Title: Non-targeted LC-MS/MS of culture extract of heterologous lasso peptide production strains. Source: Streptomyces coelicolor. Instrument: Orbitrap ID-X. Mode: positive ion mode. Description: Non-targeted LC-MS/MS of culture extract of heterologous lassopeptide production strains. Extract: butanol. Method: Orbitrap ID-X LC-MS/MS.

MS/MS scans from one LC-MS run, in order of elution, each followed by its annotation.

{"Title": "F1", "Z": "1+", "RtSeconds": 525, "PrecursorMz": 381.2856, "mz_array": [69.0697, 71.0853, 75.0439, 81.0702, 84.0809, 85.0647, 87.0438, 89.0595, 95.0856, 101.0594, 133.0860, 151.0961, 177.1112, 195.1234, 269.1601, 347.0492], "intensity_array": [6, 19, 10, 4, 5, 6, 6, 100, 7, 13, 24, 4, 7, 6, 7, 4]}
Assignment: Likely formula C19H40O7 ([M+H]+, ion C19H41O7+). Likely class: Glycerolipids.
Fragment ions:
- 69.0697 C5H9+
- 71.0853 C5H11+
- 75.0439 C3H7O2+
- 85.0647 C5H9O+
- 87.0438 C4H7O2+
- 89.0595 C4H9O2+
- 95.0856 C7H11+
- 101.0594 C5H9O2+
- 133.0860 C6H13O3+
- 151.0961 C6H15O4+
- 177.1112 C8H17O4+
- 195.1234 C8H19O5+
- 269.1601 C11H25O7+
Possible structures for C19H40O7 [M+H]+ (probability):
- CCCCC(CC)COCC(O)COCCOCCOCCOCCO (in silico) (14%)
- CCCCCCCCOCC(O)COCCOCCOCCOCCO (in silico) (5%)
- other (81%)

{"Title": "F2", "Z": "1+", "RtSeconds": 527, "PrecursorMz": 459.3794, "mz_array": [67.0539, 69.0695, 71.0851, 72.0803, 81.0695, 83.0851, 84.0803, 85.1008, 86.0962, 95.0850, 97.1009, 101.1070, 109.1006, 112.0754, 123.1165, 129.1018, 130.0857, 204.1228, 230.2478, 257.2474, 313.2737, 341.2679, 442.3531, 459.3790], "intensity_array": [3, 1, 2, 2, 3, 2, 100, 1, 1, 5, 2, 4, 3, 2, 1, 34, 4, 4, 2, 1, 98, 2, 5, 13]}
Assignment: Tentative composition C25H51N2O5+.
Fragment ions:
- 84.0803 C5H10N+
- 95.0850 C7H11+
- 129.1018 C6H13N2O+
- 204.1228 C9H18NO4+
- 313.2737 C19H37O3+
- 442.3531 C25H48NO5+ loss of NH3
- 459.3790 C25H51N2O5+ (precursor)

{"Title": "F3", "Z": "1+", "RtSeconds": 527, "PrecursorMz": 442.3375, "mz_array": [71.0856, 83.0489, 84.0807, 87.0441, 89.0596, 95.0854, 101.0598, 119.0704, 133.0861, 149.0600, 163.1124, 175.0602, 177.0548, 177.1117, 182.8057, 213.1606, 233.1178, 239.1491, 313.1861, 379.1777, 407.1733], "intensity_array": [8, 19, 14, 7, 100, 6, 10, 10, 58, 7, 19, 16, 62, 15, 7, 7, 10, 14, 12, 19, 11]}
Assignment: Likely formula C21H44O8 ([M+NH4]+, ion C21H48NO8+). Likely class: Glycerolipids.
Fragment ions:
- 71.0856 C5H11+
- 83.0489 C5H7O+
- 87.0441 C4H7O2+
- 89.0596 C4H9O2+
- 95.0854 C7H11+
- 101.0598 C5H9O2+
- 119.0704 C5H11O3+
- 133.0861 C6H13O3+
- 149.0600 C9H9O2+
- 163.1124 C11H15O+
- 175.0602 C7H11O5+
- 177.1117 C8H17O4+
- 239.1491 C10H23O6+
- 313.1861 C13H29O8+
Possible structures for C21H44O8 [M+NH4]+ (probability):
- CCCCC(CC)COCC(O)COCCOCCOCCOCCOCCO (in silico) (15%)
- CCCCCCCCOCC(O)COCCOCCOCCOCCOCCO (in silico) (4%)
- other (81%)

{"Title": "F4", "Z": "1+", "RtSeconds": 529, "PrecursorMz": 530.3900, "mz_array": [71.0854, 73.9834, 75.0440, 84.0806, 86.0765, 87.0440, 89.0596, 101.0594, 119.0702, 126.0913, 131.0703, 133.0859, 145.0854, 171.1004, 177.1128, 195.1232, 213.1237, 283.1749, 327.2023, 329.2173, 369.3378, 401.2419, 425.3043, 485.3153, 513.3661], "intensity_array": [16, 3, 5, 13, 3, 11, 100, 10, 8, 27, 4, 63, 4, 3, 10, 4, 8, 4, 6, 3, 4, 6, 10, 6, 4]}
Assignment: The ion is C25H56NO10+. Likely class: Glycerolipids.
Fragment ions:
- 71.0854 C5H11+
- 75.0440 C3H7O2+
- 87.0440 C4H7O2+
- 89.0596 C4H9O2+
- 101.0594 C5H9O2+
- 119.0702 C5H11O3+
- 133.0859 C6H13O3+
- 177.1128 C8H17O4+
- 283.1749 C12H27O7+
- 327.2023 C14H31O8+

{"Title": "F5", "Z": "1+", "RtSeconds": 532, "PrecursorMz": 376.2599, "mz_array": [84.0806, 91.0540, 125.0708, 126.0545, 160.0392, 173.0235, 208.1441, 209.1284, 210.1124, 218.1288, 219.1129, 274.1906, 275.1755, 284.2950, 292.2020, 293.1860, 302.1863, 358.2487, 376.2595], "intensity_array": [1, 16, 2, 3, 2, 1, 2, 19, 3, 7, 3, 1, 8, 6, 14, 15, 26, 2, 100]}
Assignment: The ion is C21H34N3O3+.
Fragment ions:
- 91.0540 C7H7+
- 125.0708 C6H9N2O+
- 126.0545 C6H8NO2+
- 160.0392 C9H6NO2+
- 208.1441 C11H18N3O+
- 209.1284 C11H17N2O2+
- 210.1124 C11H16NO3+
- 218.1288 C12H16N3O+
- 219.1129 C12H15N2O2+
- 275.1755 C16H23N2O2+
- 292.2020 C16H26N3O2+ loss of C5H8O
- 293.1860 C16H25N2O3+ loss of C5H9N
- 302.1863 C17H24N3O2+ loss of C4H10O
- 358.2487 C21H32N3O2+ loss of H2O
- 376.2595 C21H34N3O3+ (precursor)

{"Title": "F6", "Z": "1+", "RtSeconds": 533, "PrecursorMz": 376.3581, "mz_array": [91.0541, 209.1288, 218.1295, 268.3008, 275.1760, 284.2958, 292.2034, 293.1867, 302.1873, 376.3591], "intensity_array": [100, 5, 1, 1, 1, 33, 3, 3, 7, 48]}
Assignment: The ion is C25H46NO+. Likely class: Benzene and substituted derivatives.
Fragment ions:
- 91.0541 C7H7+
- 284.2958 C18H38NO+ loss of C7H8
- 376.3591 C25H46NO+ (precursor)
Possible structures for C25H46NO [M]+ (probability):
- benzyl-(2-hydroxyhexadecyl)-dimethylazanium, CCCCCCCCCCCCCCC(O)C[N+](C)(C)Cc1ccccc1 (12%)
- C[N+](C)(CCCCCCCCCCCCCCCCO)Cc1ccccc1 (in silico) (9%)
- other (79%)

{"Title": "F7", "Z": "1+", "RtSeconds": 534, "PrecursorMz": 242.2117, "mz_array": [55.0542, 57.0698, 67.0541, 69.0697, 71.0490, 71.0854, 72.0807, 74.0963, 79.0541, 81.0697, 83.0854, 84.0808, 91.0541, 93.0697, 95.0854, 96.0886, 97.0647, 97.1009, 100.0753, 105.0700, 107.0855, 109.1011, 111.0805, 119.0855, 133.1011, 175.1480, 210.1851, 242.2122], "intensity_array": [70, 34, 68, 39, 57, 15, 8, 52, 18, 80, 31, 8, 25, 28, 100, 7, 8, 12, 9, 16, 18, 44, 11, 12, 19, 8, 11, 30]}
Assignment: The ion is C14H28NO2+.
Fragment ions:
- 55.0542 C4H7+
- 57.0698 C4H9+
- 67.0541 C5H7+
- 69.0697 C5H9+
- 71.0490 C4H7O+
- 71.0854 C5H11+
- 79.0541 C6H7+
- 81.0697 C6H9+
- 83.0854 C6H11+
- 91.0541 C7H7+
- 93.0697 C7H9+
- 95.0854 C7H11+
- 97.0647 C6H9O+
- 97.1009 C7H13+
- 105.0700 C8H9+
- 107.0855 C8H11+
- 109.1011 C8H13+
- 111.0805 C7H11O+
- 119.0855 C9H11+
- 133.1011 C10H13+
- 175.1480 C13H19+ loss of CH9NO2
- 210.1851 C13H24NO+ loss of CH4O
- 242.2122 C14H28NO2+ (precursor)

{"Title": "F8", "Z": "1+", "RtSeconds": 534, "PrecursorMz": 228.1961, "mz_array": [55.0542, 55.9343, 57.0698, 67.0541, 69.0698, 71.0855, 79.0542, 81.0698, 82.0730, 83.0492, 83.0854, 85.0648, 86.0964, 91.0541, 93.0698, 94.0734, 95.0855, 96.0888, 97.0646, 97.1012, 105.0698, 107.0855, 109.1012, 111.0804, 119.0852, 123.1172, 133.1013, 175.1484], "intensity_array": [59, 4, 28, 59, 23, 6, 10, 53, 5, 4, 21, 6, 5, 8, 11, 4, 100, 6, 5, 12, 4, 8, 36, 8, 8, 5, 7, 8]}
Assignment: The ion is C13H26NO2+.
Fragment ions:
- 55.0542 C4H7+
- 57.0698 C4H9+
- 67.0541 C5H7+
- 69.0698 C5H9+
- 71.0855 C5H11+
- 79.0542 C6H7+
- 81.0698 C6H9+
- 83.0492 C5H7O+
- 83.0854 C6H11+
- 85.0648 C5H9O+
- 86.0964 C5H12N+
- 91.0541 C7H7+
- 93.0698 C7H9+
- 95.0855 C7H11+
- 97.0646 C6H9O+
- 97.1012 C7H13+
- 105.0698 C8H9+
- 107.0855 C8H11+
- 109.1012 C8H13+
- 111.0804 C7H11O+
- 119.0852 C9H11+
- 123.1172 C9H15+
- 133.1013 C10H13+ loss of C3H13NO2
- 175.1484 C13H19+ loss of 2 H2O + NH3

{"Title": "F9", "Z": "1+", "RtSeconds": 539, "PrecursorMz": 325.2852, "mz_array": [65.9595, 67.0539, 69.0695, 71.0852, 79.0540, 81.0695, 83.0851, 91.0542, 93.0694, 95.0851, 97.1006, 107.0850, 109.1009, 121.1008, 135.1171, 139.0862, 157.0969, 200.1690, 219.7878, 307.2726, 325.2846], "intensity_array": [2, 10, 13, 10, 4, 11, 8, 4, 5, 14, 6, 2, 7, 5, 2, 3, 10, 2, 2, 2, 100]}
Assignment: The ion is C19H37N2O2+.
Fragment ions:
- 67.0539 C5H7+
- 69.0695 C5H9+
- 71.0852 C5H11+
- 79.0540 C6H7+
- 81.0695 C6H9+
- 83.0851 C6H11+
- 91.0542 C7H7+
- 93.0694 C7H9+
- 95.0851 C7H11+
- 97.1006 C7H13+
- 107.0850 C8H11+
- 109.1009 C8H13+
- 121.1008 C9H13+
- 135.1171 C10H15+
- 139.0862 C7H11N2O+
- 157.0969 C7H13N2O2+
- 325.2846 C19H37N2O2+ (precursor)

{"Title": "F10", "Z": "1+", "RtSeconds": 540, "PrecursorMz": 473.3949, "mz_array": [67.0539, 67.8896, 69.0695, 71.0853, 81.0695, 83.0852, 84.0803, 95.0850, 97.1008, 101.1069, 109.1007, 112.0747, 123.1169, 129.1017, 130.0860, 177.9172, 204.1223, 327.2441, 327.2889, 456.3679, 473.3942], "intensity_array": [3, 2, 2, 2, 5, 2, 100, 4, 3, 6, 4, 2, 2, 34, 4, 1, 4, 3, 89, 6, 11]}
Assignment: The ion is best explained as C26H53N2O5+.
Fragment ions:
- 81.0695 C6H9+
- 84.0803 C5H10N+
- 101.1069 C5H13N2+
- 129.1017 C6H13N2O+
- 327.2889 C20H39O3+
- 456.3679 C26H50NO5+ loss of NH3
- 473.3942 C26H53N2O5+ (precursor)

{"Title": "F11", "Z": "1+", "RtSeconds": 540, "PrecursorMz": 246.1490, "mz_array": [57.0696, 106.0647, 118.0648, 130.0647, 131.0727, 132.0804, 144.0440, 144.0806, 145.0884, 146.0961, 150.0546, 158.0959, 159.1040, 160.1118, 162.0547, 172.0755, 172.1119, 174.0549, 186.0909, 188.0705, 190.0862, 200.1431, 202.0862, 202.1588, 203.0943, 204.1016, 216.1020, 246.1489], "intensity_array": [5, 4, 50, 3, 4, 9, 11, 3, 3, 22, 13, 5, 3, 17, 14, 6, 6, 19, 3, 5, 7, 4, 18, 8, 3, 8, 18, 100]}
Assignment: The ion is C15H20NO2+. Likely class: Indoles and derivatives.
Fragment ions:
- 57.0696 C4H9+
- 106.0647 C7H8N+
- 118.0648 C8H8N+
- 130.0647 C9H8N+
- 132.0804 C9H10N+
- 144.0440 C9H6NO+
- 144.0806 C10H10N+
- 146.0961 C10H12N+
- 150.0546 C8H8NO2+ loss of C7H12
- 158.0959 C11H12N+ loss of C4H8O2
- 160.1118 C11H14N+ loss of C4H6O2
- 162.0547 C9H8NO2+ loss of C6H12
- 172.0755 C11H10NO+ loss of C4H10O
- 172.1119 C12H14N+ loss of C3H6O2
- 174.0549 C10H8NO2+ loss of C5H12
- 186.0909 C12H12NO+ loss of C3H8O
- 188.0705 C11H10NO2+ loss of C4H10
- 190.0862 C11H12NO2+ loss of C4H8
- 200.1431 C14H18N+ loss of CH2O2
- 202.0862 C12H12NO2+ loss of C3H8
- 202.1588 C14H20N+ loss of CO2
- 204.1016 C12H14NO2+ loss of C3H6
- 216.1020 C13H14NO2+ loss of C2H6
- 246.1489 C15H20NO2+ (precursor)

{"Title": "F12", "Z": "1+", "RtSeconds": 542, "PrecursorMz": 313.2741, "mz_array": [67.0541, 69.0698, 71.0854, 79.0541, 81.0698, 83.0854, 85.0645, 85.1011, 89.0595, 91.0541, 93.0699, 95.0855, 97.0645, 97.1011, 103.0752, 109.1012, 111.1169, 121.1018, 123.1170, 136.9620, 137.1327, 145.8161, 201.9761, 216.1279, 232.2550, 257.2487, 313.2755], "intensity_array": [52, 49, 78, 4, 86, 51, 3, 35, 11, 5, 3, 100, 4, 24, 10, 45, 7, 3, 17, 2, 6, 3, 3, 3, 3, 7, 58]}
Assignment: No confident match or formula.

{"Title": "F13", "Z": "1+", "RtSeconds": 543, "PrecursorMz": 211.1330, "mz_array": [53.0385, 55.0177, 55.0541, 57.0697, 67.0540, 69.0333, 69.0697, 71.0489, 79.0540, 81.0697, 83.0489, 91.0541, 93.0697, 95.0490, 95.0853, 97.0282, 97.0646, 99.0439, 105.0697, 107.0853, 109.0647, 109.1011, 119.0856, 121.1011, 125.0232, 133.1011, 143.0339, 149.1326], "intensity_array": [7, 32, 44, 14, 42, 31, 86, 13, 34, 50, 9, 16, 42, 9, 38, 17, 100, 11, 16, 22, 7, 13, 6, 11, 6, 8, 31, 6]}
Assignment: The ion is C12H19O3+.
Fragment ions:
- 53.0385 C4H5+
- 55.0177 C3H3O+
- 55.0541 C4H7+
- 57.0697 C4H9+
- 67.0540 C5H7+
- 69.0333 C4H5O+
- 69.0697 C5H9+
- 71.0489 C4H7O+
- 79.0540 C6H7+
- 81.0697 C6H9+
- 83.0489 C5H7O+
- 91.0541 C7H7+
- 93.0697 C7H9+
- 95.0490 C6H7O+
- 95.0853 C7H11+
- 97.0282 C5H5O2+
- 97.0646 C6H9O+
- 99.0439 C5H7O2+
- 105.0697 C8H9+
- 107.0853 C8H11+
- 109.0647 C7H9O+
- 109.1011 C8H13+
- 119.0856 C9H11+ loss of C3H8O3
- 121.1011 C9H13+ loss of C3H6O3
- 125.0232 C6H5O3+ loss of C6H14
- 133.1011 C10H13+ loss of C2H6O3
- 149.1326 C11H17+ loss of CH2O3

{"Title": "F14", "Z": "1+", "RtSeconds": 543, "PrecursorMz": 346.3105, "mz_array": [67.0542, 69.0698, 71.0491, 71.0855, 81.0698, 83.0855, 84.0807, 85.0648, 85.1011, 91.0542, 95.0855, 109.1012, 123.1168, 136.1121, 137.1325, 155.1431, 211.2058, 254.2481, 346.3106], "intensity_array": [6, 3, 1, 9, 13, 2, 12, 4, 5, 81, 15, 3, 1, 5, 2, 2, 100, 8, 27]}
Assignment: Likely formula C23H40NO ([M]+, ion C23H40NO+).
Fragment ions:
- 67.0542 C5H7+
- 71.0855 C5H11+
- 81.0698 C6H9+
- 84.0807 C5H10N+
- 85.0648 C5H9O+
- 85.1011 C6H13+
- 91.0542 C7H7+
- 95.0855 C7H11+
- 136.1121 C9H14N+
- 211.2058 C14H27O+
- 254.2481 C16H32NO+ loss of C7H8
- 346.3106 C23H40NO+ (precursor)
Possible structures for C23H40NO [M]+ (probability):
- CCCCCCCCCC(=O)CCCC[N+](C)(C)Cc1ccccc1 (in silico) (19%)
- other (81%)

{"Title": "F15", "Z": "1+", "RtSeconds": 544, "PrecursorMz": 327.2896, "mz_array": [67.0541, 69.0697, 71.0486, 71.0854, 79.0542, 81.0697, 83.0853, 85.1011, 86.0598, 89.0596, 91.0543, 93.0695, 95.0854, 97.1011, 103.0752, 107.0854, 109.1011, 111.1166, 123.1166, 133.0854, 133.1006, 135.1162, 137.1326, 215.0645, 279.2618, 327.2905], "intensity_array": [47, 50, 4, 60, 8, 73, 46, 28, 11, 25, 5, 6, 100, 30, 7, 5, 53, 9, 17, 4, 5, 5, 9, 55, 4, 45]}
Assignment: The ion is C20H39O3+.
Fragment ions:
- 67.0541 C5H7+
- 69.0697 C5H9+
- 71.0854 C5H11+
- 79.0542 C6H7+
- 81.0697 C6H9+
- 83.0853 C6H11+
- 85.1011 C6H13+
- 91.0543 C7H7+
- 93.0695 C7H9+
- 95.0854 C7H11+
- 97.1011 C7H13+
- 103.0752 C5H11O2+
- 107.0854 C8H11+
- 109.1011 C8H13+
- 111.1166 C8H15+
- 123.1166 C9H15+
- 133.1006 C10H13+
- 135.1162 C10H15+
- 137.1326 C10H17+
- 327.2905 C20H39O3+ (precursor)

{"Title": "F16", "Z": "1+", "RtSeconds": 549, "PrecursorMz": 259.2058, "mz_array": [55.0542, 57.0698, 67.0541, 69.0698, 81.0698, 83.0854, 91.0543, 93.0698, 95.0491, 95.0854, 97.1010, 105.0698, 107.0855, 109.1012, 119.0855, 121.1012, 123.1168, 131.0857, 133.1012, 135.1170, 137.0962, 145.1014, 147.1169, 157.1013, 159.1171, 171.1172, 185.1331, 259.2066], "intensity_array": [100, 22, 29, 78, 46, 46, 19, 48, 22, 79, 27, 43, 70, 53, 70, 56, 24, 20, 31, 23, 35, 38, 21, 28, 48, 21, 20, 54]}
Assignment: The ion is C18H27O+.
Fragment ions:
- 55.0542 C4H7+
- 57.0698 C4H9+
- 67.0541 C5H7+
- 69.0698 C5H9+
- 81.0698 C6H9+
- 83.0854 C6H11+
- 91.0543 C7H7+
- 93.0698 C7H9+
- 95.0491 C6H7O+
- 95.0854 C7H11+
- 97.1010 C7H13+
- 105.0698 C8H9+
- 107.0855 C8H11+
- 109.1012 C8H13+
- 119.0855 C9H11+
- 121.1012 C9H13+
- 123.1168 C9H15+
- 131.0857 C10H11+
- 133.1012 C10H13+
- 135.1170 C10H15+
- 137.0962 C9H13O+
- 145.1014 C11H13+
- 147.1169 C11H15+
- 157.1013 C12H13+
- 159.1171 C12H15+
- 171.1172 C13H15+ loss of C5H12O
- 185.1331 C14H17+ loss of C4H10O
- 259.2066 C18H27O+ (precursor)

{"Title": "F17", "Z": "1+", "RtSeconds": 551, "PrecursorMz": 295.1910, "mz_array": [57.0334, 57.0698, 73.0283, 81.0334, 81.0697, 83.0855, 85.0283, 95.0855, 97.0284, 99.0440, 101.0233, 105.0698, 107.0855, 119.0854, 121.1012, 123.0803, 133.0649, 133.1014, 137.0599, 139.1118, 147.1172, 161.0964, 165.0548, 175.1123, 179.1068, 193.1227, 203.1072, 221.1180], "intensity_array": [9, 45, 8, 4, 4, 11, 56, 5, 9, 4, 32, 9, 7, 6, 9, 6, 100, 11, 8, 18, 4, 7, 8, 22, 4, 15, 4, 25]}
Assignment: The ion is C17H27O4+.
Fragment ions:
- 57.0334 C3H5O+
- 57.0698 C4H9+
- 73.0283 C3H5O2+
- 83.0855 C6H11+
- 85.0283 C4H5O2+
- 95.0855 C7H11+
- 97.0284 C5H5O2+
- 101.0233 C4H5O3+
- 105.0698 C8H9+
- 107.0855 C8H11+
- 119.0854 C9H11+
- 121.1012 C9H13+
- 123.0803 C8H11O+
- 133.0649 C9H9O+
- 133.1014 C10H13+
- 137.0599 C8H9O2+
- 139.1118 C9H15O+
- 161.0964 C11H13O+
- 165.0548 C9H9O3+
- 175.1123 C12H15O+
- 193.1227 C12H17O2+
- 221.1180 C13H17O3+ loss of C4H10O

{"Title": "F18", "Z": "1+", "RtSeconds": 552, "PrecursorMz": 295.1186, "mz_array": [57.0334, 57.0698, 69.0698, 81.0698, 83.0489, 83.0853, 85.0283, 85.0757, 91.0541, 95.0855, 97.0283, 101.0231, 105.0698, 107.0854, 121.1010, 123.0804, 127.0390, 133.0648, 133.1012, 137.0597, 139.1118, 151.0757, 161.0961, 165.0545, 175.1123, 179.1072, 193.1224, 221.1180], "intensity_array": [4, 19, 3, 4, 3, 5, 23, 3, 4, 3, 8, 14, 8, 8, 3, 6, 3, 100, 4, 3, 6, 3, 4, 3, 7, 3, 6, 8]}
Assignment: The ion is C15H19O6+.
Fragment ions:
- 57.0334 C3H5O+
- 57.0698 C4H9+
- 81.0698 C6H9+
- 83.0853 C6H11+
- 85.0283 C4H5O2+
- 91.0541 C7H7+
- 97.0283 C5H5O2+
- 101.0231 C4H5O3+
- 105.0698 C8H9+
- 107.0854 C8H11+
- 123.0804 C8H11O+
- 133.0648 C9H9O+
- 133.1012 C10H13+
- 139.1118 C9H15O+
- 161.0961 C11H13O+
- 175.1123 C12H15O+
- 193.1224 C12H17O2+
- 221.1180 C13H17O3+ loss of C2H2O3

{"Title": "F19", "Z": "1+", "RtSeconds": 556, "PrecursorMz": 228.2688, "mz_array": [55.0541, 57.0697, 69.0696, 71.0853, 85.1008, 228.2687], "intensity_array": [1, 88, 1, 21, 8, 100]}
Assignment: The ion is C15H34N+. Likely class: Organonitrogen compounds.
Fragment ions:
- 57.0697 C4H9+
- 71.0853 C5H11+
- 85.1008 C6H13+
- 228.2687 C15H34N+ (precursor)

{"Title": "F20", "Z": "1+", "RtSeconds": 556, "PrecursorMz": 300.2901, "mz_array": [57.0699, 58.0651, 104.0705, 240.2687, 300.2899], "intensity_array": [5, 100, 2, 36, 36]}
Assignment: The ion is C18H38NO2+.
Fragment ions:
- 57.0699 C4H9+
- 58.0651 C3H8N+
- 240.2687 C16H34N+ loss of C2H4O2
- 300.2899 C18H38NO2+ (precursor)
Possible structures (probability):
- acetyloxy-dimethyl-tetradecylazanium, CCCCCCCCCCCCCC[N+](C)(C)OC(C)=O as [M]+ (5%)
- 2-[dimethyl(tetradecyl)azaniumyl]acetate, CCCCCCCCCCCCCC[N+](C)(C)CC(=O)[O-] as [M+H]+ (5%)
- other (90%)

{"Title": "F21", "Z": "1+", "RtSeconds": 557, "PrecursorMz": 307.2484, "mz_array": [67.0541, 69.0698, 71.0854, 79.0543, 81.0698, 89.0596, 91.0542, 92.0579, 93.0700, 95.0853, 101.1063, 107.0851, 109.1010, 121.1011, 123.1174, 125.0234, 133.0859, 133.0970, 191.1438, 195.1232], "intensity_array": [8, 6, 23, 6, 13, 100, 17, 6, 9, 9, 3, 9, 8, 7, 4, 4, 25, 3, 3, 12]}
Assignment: Likely formula C16H34O5 ([M+H]+, ion C16H35O5+).
Fragment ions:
- 67.0541 C5H7+
- 69.0698 C5H9+
- 71.0854 C5H11+
- 79.0543 C6H7+
- 81.0698 C6H9+
- 89.0596 C4H9O2+
- 91.0542 C7H7+
- 93.0700 C7H9+
- 95.0853 C7H11+
- 107.0851 C8H11+
- 109.1010 C8H13+
- 121.1011 C9H13+
- 123.1174 C9H15+
- 133.0859 C6H13O3+
- 195.1232 C8H19O5+
Possible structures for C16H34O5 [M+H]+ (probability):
- CCCCCCCCOCCOCCOCCOCCO (42%)
- other (58%)

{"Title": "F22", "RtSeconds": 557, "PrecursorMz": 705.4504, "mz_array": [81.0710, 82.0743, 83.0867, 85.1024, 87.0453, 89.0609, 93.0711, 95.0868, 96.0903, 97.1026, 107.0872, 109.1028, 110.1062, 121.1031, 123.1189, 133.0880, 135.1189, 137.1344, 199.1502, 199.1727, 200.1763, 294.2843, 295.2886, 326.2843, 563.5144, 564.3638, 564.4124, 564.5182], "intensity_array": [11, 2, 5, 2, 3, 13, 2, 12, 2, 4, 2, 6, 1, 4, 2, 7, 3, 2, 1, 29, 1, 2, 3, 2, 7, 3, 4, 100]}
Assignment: No annotation.
